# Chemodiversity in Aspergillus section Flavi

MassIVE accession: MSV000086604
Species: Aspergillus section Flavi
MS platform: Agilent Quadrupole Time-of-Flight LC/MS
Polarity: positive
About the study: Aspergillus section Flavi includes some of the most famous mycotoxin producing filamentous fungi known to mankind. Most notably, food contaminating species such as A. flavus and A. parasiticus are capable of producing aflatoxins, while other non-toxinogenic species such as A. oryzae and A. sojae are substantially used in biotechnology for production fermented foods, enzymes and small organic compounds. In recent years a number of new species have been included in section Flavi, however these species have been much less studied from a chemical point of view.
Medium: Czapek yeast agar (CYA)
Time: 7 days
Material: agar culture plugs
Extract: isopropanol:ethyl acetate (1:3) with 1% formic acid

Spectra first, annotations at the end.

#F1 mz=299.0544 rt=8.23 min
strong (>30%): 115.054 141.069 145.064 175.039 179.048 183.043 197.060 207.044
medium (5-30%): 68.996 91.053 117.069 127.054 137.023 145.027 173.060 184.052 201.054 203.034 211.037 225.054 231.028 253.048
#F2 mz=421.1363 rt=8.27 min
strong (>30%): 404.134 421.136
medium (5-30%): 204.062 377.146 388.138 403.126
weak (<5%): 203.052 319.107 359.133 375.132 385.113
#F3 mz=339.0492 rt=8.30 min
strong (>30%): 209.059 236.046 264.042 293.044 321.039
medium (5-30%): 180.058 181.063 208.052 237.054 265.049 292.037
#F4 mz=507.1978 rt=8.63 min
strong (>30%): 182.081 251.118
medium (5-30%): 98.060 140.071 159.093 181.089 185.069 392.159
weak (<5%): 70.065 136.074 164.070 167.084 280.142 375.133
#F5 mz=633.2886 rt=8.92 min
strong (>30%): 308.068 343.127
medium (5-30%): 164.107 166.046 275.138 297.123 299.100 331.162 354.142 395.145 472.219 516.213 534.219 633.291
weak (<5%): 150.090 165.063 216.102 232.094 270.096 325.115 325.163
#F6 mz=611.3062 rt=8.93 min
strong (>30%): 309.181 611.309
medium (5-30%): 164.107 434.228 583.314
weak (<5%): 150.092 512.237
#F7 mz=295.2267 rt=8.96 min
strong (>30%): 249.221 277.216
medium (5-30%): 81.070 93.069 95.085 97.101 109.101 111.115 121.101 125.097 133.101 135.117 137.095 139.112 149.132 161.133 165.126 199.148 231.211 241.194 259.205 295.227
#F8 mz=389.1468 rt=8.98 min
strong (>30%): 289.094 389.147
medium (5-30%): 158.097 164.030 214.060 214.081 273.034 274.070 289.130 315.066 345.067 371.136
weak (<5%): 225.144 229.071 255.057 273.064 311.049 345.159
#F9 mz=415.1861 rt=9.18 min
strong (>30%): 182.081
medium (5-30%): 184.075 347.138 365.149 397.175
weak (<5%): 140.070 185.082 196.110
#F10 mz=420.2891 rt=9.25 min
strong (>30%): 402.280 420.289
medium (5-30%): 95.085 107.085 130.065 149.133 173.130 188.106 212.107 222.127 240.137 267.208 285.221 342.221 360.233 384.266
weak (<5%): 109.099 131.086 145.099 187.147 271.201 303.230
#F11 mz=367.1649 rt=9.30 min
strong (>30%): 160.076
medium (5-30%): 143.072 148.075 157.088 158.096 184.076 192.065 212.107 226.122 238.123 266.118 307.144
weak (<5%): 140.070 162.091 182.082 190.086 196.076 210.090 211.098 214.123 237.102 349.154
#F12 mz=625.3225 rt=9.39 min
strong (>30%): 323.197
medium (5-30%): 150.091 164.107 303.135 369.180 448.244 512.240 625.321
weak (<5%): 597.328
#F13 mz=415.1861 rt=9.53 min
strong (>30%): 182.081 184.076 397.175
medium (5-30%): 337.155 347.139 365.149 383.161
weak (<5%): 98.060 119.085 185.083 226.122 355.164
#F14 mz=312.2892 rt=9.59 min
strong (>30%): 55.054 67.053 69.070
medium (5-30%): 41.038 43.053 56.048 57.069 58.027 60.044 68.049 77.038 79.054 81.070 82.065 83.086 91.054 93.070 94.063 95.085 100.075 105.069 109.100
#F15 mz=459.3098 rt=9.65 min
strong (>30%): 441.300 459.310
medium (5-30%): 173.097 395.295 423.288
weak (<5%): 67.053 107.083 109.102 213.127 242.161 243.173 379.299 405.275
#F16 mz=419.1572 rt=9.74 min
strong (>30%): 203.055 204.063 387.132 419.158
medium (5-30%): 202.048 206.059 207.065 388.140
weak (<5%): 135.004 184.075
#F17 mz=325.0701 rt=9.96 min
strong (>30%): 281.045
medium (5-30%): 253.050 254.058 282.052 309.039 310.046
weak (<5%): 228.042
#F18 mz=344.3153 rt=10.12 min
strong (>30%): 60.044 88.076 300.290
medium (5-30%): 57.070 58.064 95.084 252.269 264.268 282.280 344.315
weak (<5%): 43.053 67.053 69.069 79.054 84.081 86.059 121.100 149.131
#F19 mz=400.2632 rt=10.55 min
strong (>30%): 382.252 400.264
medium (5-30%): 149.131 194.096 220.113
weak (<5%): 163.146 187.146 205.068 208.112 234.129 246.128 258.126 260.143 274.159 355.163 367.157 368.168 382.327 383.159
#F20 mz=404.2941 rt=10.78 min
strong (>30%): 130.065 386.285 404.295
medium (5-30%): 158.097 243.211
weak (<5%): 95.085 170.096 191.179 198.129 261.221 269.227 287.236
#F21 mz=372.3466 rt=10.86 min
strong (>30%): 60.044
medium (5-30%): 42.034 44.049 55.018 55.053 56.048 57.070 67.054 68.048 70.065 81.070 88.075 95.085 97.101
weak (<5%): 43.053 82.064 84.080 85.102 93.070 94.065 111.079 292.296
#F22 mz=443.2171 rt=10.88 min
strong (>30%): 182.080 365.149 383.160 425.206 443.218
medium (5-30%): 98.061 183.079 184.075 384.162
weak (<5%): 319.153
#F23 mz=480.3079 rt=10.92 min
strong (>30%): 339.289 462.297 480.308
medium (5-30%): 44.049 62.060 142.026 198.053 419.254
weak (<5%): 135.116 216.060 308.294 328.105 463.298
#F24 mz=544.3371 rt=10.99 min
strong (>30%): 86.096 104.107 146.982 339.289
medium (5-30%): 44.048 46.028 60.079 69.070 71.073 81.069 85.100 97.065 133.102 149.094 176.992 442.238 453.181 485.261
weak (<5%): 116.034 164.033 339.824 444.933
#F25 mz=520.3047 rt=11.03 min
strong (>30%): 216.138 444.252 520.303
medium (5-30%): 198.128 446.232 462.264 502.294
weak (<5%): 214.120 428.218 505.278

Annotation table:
F1 (299.0544): Composition C16H11O6+; not identified further.
Fragment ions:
- 68.996 C3HO2+
- 115.054 C9H7+
- 127.054 C10H7+
- 137.023 C7H5O3+
- 175.039 C10H7O3+
- 179.048 C13H7O+
- 183.043 C12H7O2+
- 184.052 C12H8O2+•
- 197.060 C13H9O2+
- 201.054 C12H9O3+ loss of C4H2O3
- 203.034 C11H7O4+ loss of C5H4O2
- 211.037 C13H7O3+ loss of C3H4O3
- 225.054 C14H9O3+ loss of C2H2O3
- 231.028 C12H7O5+ loss of C4H4O
- 253.048 C15H9O4+ loss of CH2O2
F2 (421.1363): Ion C21H22N2NaO6+, likely [M+Na]+ of C21H22N2O6; structure open.
Fragment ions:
- 204.062 C9H11NNaO3+
- 319.107 C19H15N2O3+
- 377.146 C20H22N2NaO4+ loss of CO2
- 403.126 C21H20N2NaO5+ loss of H2O
- 404.134 C21H21N2NaO5+•
- 421.136 precursor
Ranked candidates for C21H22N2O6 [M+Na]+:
- COc1ccc2c(c1)N(O)C(=O)C21CC2N=C(C(C)=CC(=O)O)C3CC1OCC23 (in silico) 13%
- COc1cc(OC)c2c(c1)C13CC4C(COC1=N2)C1CC3[N+]4([O-])CC1=CC(=O)O (in silico) 7%
- something else 80%
F3 (339.0492): Ion C18H11O7+, likely [M+H]+ of C18H10O7; structure open.
Fragment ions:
- 180.058 C13H8O+•
- 208.052 C14H8O2+•
- 209.059 C14H9O2+
- 236.046 C15H8O3+•
- 237.054 C15H9O3+
- 265.049 C16H9O4+ loss of C2H2O3
- 293.044 C17H9O5+ loss of CH2O2
F4 (507.1978): Unknown.
F5 (633.2886): Ion C32H42N4NaO8+, likely [M+Na]+ of C32H42N4O8; structure open. This ion alone may not settle the call. Confidence 0.90.
Fragment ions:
- 164.107 C10H14NO+
- 516.213 C29H30N3O6+
- 633.291 precursor
F6 (611.3062): Ion C32H43N4O8+, likely [M+H]+ of C32H42N4O8; structure open. Likely class: Peptidomimetics.
Fragment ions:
- 164.107 C10H14NO+
- 309.181 C16H25N2O4+
- 434.228 C22H32N3O6+
- 583.314 C31H43N4O7+ loss of CO
- 611.309 precursor
F7 (295.2267): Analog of 6-Oxocativic acid (CC1=CC(=O)C2C(C)(C)CCCC2(C)C1CCC(C)CC(=O)O); mass difference -26.0157, -C2H2. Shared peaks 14, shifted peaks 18. So [M+H]+ of C18H30O3. Treat the relationship as a lead only.
Fragment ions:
- 81.070 C6H9+
- 93.069 C7H9+
- 95.085 C7H11+
- 97.101 C7H13+
- 109.101 C8H13+
- 111.115 C8H15+
- 121.101 C9H13+
- 125.097 C8H13O+
- 133.101 C10H13+
- 135.117 C10H15+
- 137.095 C9H13O+
- 139.112 C9H15O+
- 149.132 C11H17+
- 165.126 C11H17O+
- 231.211 C17H27+ loss of CH2O2 + H2O
- 249.221 C17H29O+ loss of CH2O2
- 259.205 C18H27O+ loss of 2 H2O
- 277.216 C18H29O2+ loss of H2O
- 295.227 precursor
F8 (389.1468): Composition C21H22N2NaO4+; not identified further. This ion alone may not settle the call. Confidence 0.96.
Fragment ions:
- 164.030 C6H7NNaO3+
- 289.094 C16H14N2NaO2+
- 289.130 C17H18N2NaO+
- 371.136 C21H20N2NaO3+ loss of H2O
- 389.147 precursor
F9 (415.1861): Ion C22H27N2O6+, likely [M+H]+ of C22H26N2O6; structure open.
Fragment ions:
- 140.070 C7H10NO2+
- 182.081 C9H12NO3+
- 184.075 C12H10NO+
- 347.138 C21H19N2O3+ loss of CH8O3
- 365.149 C21H21N2O4+ loss of CH6O2
- 397.175 C22H25N2O5+ loss of H2O
F10 (420.2891): Composition C28H38NO2+; not identified further.
Fragment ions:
- 95.085 C7H11+
- 107.085 C8H11+
- 130.065 C9H8N+
- 131.086 C10H11+
- 149.133 C11H17+
- 187.147 C14H19+
- 188.106 C12H14NO+
- 212.107 C14H14NO+
- 222.127 C16H16N+
- 240.137 C16H18NO+
- 285.221 C20H29O+
- 303.230 C20H31O2+
- 342.221 C25H28N+ loss of C3H10O2
- 360.233 C25H30NO+ loss of C3H8O
- 384.266 C28H34N+ loss of 2 H2O
- 402.280 C28H36NO+ loss of H2O
- 420.289 precursor
F11 (367.1649): Ion C21H23N2O4+, likely [M+H]+ of C21H22N2O4; structure open. Confidence 0.96.
Fragment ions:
- 140.070 C7H10NO2+
- 148.075 C9H10NO+
- 158.096 C11H12N+
- 160.076 C10H10NO+
- 182.082 C9H12NO3+
- 184.076 C12H10NO+
- 190.086 C11H12NO2+
- 192.065 C10H10NO3+
- 210.090 C14H12NO+
- 212.107 C14H14NO+
- 214.123 C14H16NO+
- 226.122 C15H16NO+
- 238.123 C16H16NO+
- 266.118 C17H16NO2+
- 307.144 C19H19N2O2+ loss of C2H4O2
Ranked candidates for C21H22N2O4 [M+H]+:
- Speradine a, CC(=O)C1=C(O)C2C3C4C(=O)N(C)c5cccc(c54)CC3C(C)(C)N2C1=O 42%
- something else 58%
F12 (625.3225): Unknown.
F13 (415.1861): Formula only (level 4): C22H26N2O6, [M+H]+.
Fragment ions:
- 182.081 C9H12NO3+
- 184.076 C12H10NO+
- 226.122 C15H16NO+
- 337.155 C20H21N2O3+ loss of C2H6O3
- 347.139 C21H19N2O3+ loss of CH8O3
- 365.149 C21H21N2O4+ loss of CH6O2
- 383.161 C21H23N2O5+ loss of CH4O
- 397.175 C22H25N2O5+ loss of H2O
F14 (312.2892): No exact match. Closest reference: SPB 18:1;O2 ([M+H]+ 300.2897), shifted by +12.0000 (+C). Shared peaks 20, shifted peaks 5. So [M+H]+ of C19H37NO2. The link is tentative.
Fragment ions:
- 41.038 C3H5+
- 43.053 C3H7+
- 55.054 C4H7+
- 57.069 C4H9+
- 60.044 C2H6NO+
- 67.053 C5H7+
- 68.049 C4H6N+
- 69.070 C5H9+
- 77.038 C6H5+
- 79.054 C6H7+
- 81.070 C6H9+
- 82.065 C5H8N+
- 83.086 C6H11+
- 91.054 C7H7+
- 93.070 C7H9+
- 95.085 C7H11+
- 100.075 C5H10NO+
- 105.069 C8H9+
- 109.100 C8H13+
F15 (459.3098): Composition C28H43O5+; not identified further.
Fragment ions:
- 213.127 C15H17O+
- 395.295 C27H39O2+ loss of CH2O2 + H2O
- 423.288 C28H39O3+ loss of 2 H2O
- 441.300 C28H41O4+ loss of H2O
- 459.310 precursor
F16 (419.1572): Ion C22H24N2NaO5+, likely [M+Na]+ of C22H24N2O5; structure open. Confidence 0.99.
Fragment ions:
- 203.055 C9H10NNaO3+•
- 204.063 C9H11NNaO3+
- 206.059 C14H8NO+
- 207.065 C11H11O4+
- 387.132 C21H20N2NaO4+ loss of CH4O
- 388.140 C21H21N2NaO4+•
- 419.158 precursor
F17 (325.0701): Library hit: Sterigmatocystin; C18H12O6; [M+H]+; COc1cc2c(c3oc4cccc(O)c4c(=O)c13)C1C=COC1O2.
Fragment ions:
- 253.050 C15H9O4+ loss of C3H4O2
- 281.045 C16H9O5+ loss of C2H4O
- 282.052 C16H10O5+•
- 309.039 C17H9O6+ loss of CH4
- 310.046 C17H10O6+•
F18 (344.3153): Composition C20H42NO3+; not identified further.
Fragment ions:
- 57.070 C4H9+
- 58.064 C3H8N+
- 60.044 C2H6NO+
- 69.069 C5H9+
- 79.054 C6H7+
- 84.081 C5H10N+
- 88.076 C4H10NO+
- 95.084 C7H11+
- 252.269 C17H34N+ loss of C3H8O3
- 264.268 C18H34N+ loss of C2H8O3
- 282.280 C18H36NO+ loss of C2H6O2
- 300.290 C18H38NO2+ loss of C2H4O
- 344.315 precursor
Ranked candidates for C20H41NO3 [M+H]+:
- 4-(hydroxymethyl)-2-methyl-6-tetradecyl-1,3-oxazinan-5-ol, CCCCCCCCCCCCCCC1OC(C)NC(CO)C1O 39%
- something else 61%
F19 (400.2632): Ion C28H34NO+, likely [M+H]+ of C28H33NO; structure open.
Fragment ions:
- 149.131 C11H17+
- 187.146 C14H19+
- 194.096 C14H12N+
- 208.112 C15H14N+
- 220.113 C16H14N+
- 234.129 C17H16N+
- 246.128 C18H16N+
- 258.126 C19H16N+
- 260.143 C19H18N+
- 382.252 C28H32N+ loss of H2O
- 400.264 precursor
F20 (404.2941): Ion C28H38NO+, likely [M+H]+ of C28H37NO; structure open. Confidence 0.83.
Fragment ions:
- 130.065 C9H8N+
- 170.096 C12H12N+
- 243.211 C18H27+
- 261.221 C18H29O+
- 269.227 C20H29+
- 287.236 C20H31O+
- 386.285 C28H36N+ loss of H2O
- 404.295 precursor
F21 (372.3466): Ion C22H46NO3+, likely [M+H]+ of C22H45NO3; structure open. Confidence 0.92.
Fragment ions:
- 42.034 C2H4N+
- 43.053 C3H7+
- 44.049 C2H6N+
- 55.018 C3H3O+
- 56.048 C3H6N+
- 57.070 C4H9+
- 60.044 C2H6NO+
- 67.054 C5H7+
- 68.048 C4H6N+
- 70.065 C4H8N+
- 81.070 C6H9+
- 84.080 C5H10N+
- 85.102 C6H13+
- 88.075 C4H10NO+
- 93.070 C7H9+
- 94.065 C6H8N+
- 95.085 C7H11+
- 97.101 C7H13+
F22 (443.2171): Composition C24H31N2O6+; not identified further.
Fragment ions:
- 98.061 C5H8NO+
- 182.080 C9H12NO3+
- 183.079 C13H11O+
- 184.075 C12H10NO+
- 365.149 C21H21N2O4+ loss of C3H10O2
- 383.160 C21H23N2O5+ loss of C3H8O
- 425.206 C24H29N2O5+ loss of H2O
- 443.218 precursor
F23 (480.3079): [M+H]+ of LPE 18:1, C23H46NO7P (rule-based lipid annotation).
Fragment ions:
- 44.049 C2H6N+
- 62.060 C2H8NO+
- 135.116 C10H15+
- 142.026 C2H9NO4P+
- 308.294 C20H38NO+
- 339.289 C21H39O3+
- 419.254 C21H40O6P+ loss of C2H7NO
- 462.297 C23H45NO6P+ loss of H2O
- 480.308 precursor
F24 (544.3371): Tentative: LPC 18:1 (C26H52NO7P, [M+Na]+).
Fragment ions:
- 81.069 C6H9+
- 86.096 C5H12N+
- 104.107 C5H14NO+
- 146.982 C2H5NaO4P+
- 339.289 C21H39O3+
- 485.261 C23H43NaO7P+ loss of C3H9N
F25 (520.3047): Composition C32H42NO5+; not identified further. Confidence 1.00.
Fragment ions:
- 198.128 C14H16N+
- 216.138 C14H18NO+
- 444.252 C29H34NO3+ loss of C3H8O2
- 446.232 C28H32NO4+ loss of C4H10O
- 462.264 C29H36NO4+ loss of C3H6O
- 502.294 C32H40NO4+ loss of H2O
- 520.303 precursor
